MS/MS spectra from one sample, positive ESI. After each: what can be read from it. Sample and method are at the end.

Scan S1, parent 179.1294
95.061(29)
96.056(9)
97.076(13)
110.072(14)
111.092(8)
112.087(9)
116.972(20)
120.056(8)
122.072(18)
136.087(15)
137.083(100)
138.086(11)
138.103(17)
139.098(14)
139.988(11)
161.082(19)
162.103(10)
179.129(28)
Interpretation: Ion formula C9H15N4+; adduct and structure open. RT = 8.0 min.
Peak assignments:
- 95.061 C5H7N2+ (C4H8N2 lost)
- 96.056 C4H6N3+ (C5H9N lost)
- 97.076 C5H9N2+ (C4H6N2 lost)
- 110.072 C5H8N3+ (C4H7N lost)
- 111.092 C6H11N2+ (C3H4N2 lost)
- 112.087 C5H10N3+ (C4H5N lost)
- 120.056 C6H6N3+ (C3H9N lost)
- 122.072 C6H8N3+ (C3H7N lost)
- 136.087 C7H10N3+ (C2H5N lost)
- 137.083 C6H9N4+ (C3H6 lost)
- 138.103 C7H12N3+ (C2H3N lost)
- 139.098 C6H11N4+ (C3H4 lost)
- 162.103 C9H12N3+ (NH3 lost)
- 179.129 C9H15N4+ (precursor)

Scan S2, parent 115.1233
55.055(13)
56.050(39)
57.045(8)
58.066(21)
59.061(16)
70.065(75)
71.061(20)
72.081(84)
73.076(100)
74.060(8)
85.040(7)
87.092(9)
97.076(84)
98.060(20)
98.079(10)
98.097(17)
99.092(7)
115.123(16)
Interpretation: Likely formula C6H14N2 ([M+H]+, ion C6H15N2+). RT = 8.1 min.
Peak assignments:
- 55.055 C4H7+ (C2H8N2 lost)
- 56.050 C3H6N+ (C3H9N lost)
- 57.045 C2H5N2+ (C4H10 lost)
- 58.066 C3H8N+ (C3H7N lost)
- 59.061 C2H7N2+ (C4H8 lost)
- 70.065 C4H8N+ (C2H7N lost)
- 71.061 C3H7N2+ (C3H8 lost)
- 72.081 C4H10N+ (C2H5N lost)
- 73.076 C3H9N2+ (C3H6 lost)
- 87.092 C4H11N2+ (C2H4 lost)
- 98.097 C6H12N+ (NH3 lost)
- 99.092 C5H11N2+ (CH4 lost)
- 115.123 C6H15N2+ (precursor)

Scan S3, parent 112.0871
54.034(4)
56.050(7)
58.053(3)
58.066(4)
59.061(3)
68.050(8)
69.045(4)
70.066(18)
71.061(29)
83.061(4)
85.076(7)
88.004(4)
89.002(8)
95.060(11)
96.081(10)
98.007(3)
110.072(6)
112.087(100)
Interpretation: Ion formula C5H10N3+; adduct and structure open. RT = 8.2 min.
Peak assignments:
- 54.034 C3H4N+ (C2H6N2 lost)
- 56.050 C3H6N+ (C2H4N2 lost)
- 58.066 C3H8N+ (C2H2N2 lost)
- 59.061 C2H7N2+ (C3H3N lost)
- 68.050 C4H6N+ (CH4N2 lost)
- 69.045 C3H5N2+ (C2H5N lost)
- 70.066 C4H8N+ (CH2N2 lost)
- 71.061 C3H7N2+ (C2H3N lost)
- 83.061 C4H7N2+ (CH3N lost)
- 85.076 C4H9N2+ (HCN lost)
- 95.060 C5H7N2+ (NH3 lost)
- 112.087 C5H10N3+ (precursor)

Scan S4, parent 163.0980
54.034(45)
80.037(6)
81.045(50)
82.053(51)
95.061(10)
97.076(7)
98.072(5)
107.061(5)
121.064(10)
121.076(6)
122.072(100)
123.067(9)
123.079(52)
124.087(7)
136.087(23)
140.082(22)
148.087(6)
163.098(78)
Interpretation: Ion formula C8H11N4+; adduct and structure open. RT = 8.2 min.
Peak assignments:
- 54.034 C3H4N+
- 81.045 C4H5N2+ (C4H6N2 lost)
- 95.061 C5H7N2+ (C3H4N2 lost)
- 97.076 C5H9N2+ (C3H2N2 lost)
- 98.072 C4H8N3+ (C4H3N lost)
- 107.061 C6H7N2+ (C2H4N2 lost)
- 121.076 C7H9N2+ (CH2N2 lost)
- 122.072 C6H8N3+ (C2H3N lost)
- 123.067 C5H7N4+ (C3H4 lost)
- 123.079 C6H9N3+•
- 124.087 C6H10N3+ (C2HN lost)
- 136.087 C7H10N3+ (HCN lost)
- 163.098 C8H11N4+ (precursor)

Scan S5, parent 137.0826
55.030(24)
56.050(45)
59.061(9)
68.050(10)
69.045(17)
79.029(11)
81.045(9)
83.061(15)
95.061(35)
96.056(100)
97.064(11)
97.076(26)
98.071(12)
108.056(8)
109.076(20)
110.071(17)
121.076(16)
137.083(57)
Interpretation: Ion formula C6H9N4+; adduct and structure open. RT = 8.2 min.
Peak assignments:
- 55.030 C2H3N2+ (C4H6N2 lost)
- 56.050 C3H6N+ (C3H3N3 lost)
- 59.061 C2H7N2+ (C4H2N2 lost)
- 68.050 C4H6N+ (C2H3N3 lost)
- 69.045 C3H5N2+ (C3H4N2 lost)
- 79.029 C4H3N2+ (C2H6N2 lost)
- 81.045 C4H5N2+ (C2H4N2 lost)
- 83.061 C4H7N2+ (C2H2N2 lost)
- 95.061 C5H7N2+ (CH2N2 lost)
- 96.056 C4H6N3+ (C2H3N lost)
- 97.076 C5H9N2+ (CN2 lost)
- 98.071 C4H8N3+ (C2HN lost)
- 108.056 C5H6N3+ (CH3N lost)
- 110.071 C5H8N3+ (HCN lost)
- 137.083 C6H9N4+ (precursor)

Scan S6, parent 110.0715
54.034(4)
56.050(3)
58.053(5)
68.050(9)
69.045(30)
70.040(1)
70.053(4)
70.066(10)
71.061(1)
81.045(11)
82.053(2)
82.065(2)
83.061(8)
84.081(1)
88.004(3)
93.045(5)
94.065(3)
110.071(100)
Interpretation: Ion formula C5H8N3+; adduct and structure open. RT = 8.2 min.
Peak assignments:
- 54.034 C3H4N+ (C2H4N2 lost)
- 56.050 C3H6N+ (C2H2N2 lost)
- 68.050 C4H6N+ (CH2N2 lost)
- 69.045 C3H5N2+ (C2H3N lost)
- 70.066 C4H8N+ (CN2 lost)
- 71.061 C3H7N2+ (C2HN lost)
- 81.045 C4H5N2+ (CH3N lost)
- 83.061 C4H7N2+ (HCN lost)
- 93.045 C5H5N2+ (NH3 lost)
- 110.071 C5H8N3+ (precursor)

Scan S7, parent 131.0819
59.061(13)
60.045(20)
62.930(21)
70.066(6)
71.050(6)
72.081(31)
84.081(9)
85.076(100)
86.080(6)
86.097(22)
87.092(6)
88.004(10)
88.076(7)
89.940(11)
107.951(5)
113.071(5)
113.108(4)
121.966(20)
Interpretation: Likely formula C5H10N2O2 ([M+H]+, ion C5H11N2O2+). RT = 8.2 min.
Peak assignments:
- 59.061 C2H7N2+ (C3H4O2 lost)
- 60.045 C2H6NO+ (C3H5NO lost)
- 70.066 C4H8N+ (CH3NO2 lost)
- 71.050 C4H7O+ (CH4N2O lost)
- 72.081 C4H10N+ (CHNO2 lost)
- 85.076 C4H9N2+ (CH2O2 lost)
- 87.092 C4H11N2+ (CO2 lost)
- 88.076 C4H10NO+ (HNCO lost)
- 113.071 C5H9N2O+ (H2O lost)

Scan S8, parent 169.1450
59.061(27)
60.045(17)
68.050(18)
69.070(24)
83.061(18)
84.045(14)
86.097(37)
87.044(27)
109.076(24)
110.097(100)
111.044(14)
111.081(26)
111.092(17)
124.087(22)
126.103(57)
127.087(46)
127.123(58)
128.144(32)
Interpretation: Ion formula C8H17N4+; adduct and structure open. RT = 8.2 min.
Peak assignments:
- 59.061 C2H7N2+
- 68.050 C4H6N+
- 69.070 C5H9+
- 83.061 C4H7N2+ (C4H10N2 lost)
- 86.097 C5H12N+ (C3H5N3 lost)
- 109.076 C6H9N2+ (C2H8N2 lost)
- 110.097 C7H12N+ (CH5N3 lost)
- 111.092 C6H11N2+ (C2H6N2 lost)
- 124.087 C6H10N3+ (C2H7N lost)
- 126.103 C6H12N3+ (C2H5N lost)
- 127.123 C7H15N2+ (CH2N2 lost)

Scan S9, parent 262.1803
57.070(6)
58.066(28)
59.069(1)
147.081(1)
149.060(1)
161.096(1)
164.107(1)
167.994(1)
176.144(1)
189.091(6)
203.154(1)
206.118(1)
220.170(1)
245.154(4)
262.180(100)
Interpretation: Ion formula C16H24NO2+; adduct and structure open. RT = 8.3 min.
Peak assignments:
- 57.070 C4H9+
- 58.066 C3H8N+
- 149.060 C9H9O2+
- 161.096 C11H13O+
- 176.144 C12H18N+ (C4H6O2 lost)
- 189.091 C12H13O2+ (C4H11N lost)
- 206.118 C12H16NO2+ (C4H8 lost)
- 220.170 C14H22NO+ (C2H2O lost)
- 245.154 C16H21O2+ (NH3 lost)
- 262.180 C16H24NO2+ (precursor)

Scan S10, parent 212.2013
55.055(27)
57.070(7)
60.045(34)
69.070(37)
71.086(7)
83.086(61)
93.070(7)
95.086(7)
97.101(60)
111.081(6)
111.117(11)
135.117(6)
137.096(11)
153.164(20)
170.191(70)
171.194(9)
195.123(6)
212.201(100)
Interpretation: Ion formula C13H26NO+; adduct and structure open. RT = 8.3 min.
Peak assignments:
- 55.055 C4H7+
- 57.070 C4H9+
- 60.045 C2H6NO+
- 69.070 C5H9+
- 71.086 C5H11+
- 83.086 C6H11+
- 93.070 C7H9+
- 95.086 C7H11+
- 97.101 C7H13+
- 111.081 C7H11O+
- 111.117 C8H15+
- 135.117 C10H15+ (C3H11NO lost)
- 153.164 C11H21+ (C2H5NO lost)
- 170.191 C11H24N+ (C2H2O lost)
- 212.201 C13H26NO+ (precursor)

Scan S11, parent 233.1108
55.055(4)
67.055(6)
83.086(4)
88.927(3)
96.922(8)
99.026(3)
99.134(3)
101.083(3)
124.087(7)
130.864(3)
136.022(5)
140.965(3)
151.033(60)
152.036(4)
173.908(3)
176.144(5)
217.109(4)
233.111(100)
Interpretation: Likely formula C13H16N2S ([M+H]+, ion C13H17N2S+). RT = 8.3 min.
Peak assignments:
- 55.055 C4H7+
- 67.055 C5H7+
- 83.086 C6H11+
- 99.026 C5H7S+
- 136.022 C7H6NS+ (C6H11N lost)
- 151.033 C7H7N2S+ (C6H10 lost)
- 233.111 C13H17N2S+ (precursor)
Candidates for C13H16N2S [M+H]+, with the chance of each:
- N-Cyclohexyl-1,3-benzothiazol-2-amine, c1ccc2sc(NC3CCCCC3)nc2c1, p=0.43
- something else, p=0.57

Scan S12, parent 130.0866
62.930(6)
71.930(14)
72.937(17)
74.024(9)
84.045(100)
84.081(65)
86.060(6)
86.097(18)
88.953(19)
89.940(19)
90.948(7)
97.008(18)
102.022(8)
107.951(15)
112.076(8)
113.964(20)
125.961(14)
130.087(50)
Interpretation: Ion formula C6H12NO2+; adduct and structure open. RT = 9.3 min.
Peak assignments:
- 74.024 C2H4NO2+ (C4H8 lost)
- 84.045 C4H6NO+ (C2H6O lost)
- 84.081 C5H10N+ (CH2O2 lost)
- 86.060 C4H8NO+ (C2H4O lost)
- 86.097 C5H12N+ (CO2 lost)
- 112.076 C6H10NO+ (H2O lost)
- 130.087 C6H12NO2+ (precursor)

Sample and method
Instrument: Q Exactive
Study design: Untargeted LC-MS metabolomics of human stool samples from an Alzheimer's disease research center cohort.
Run type: blank
Study: U19 Stanford ADRC Samples
Repository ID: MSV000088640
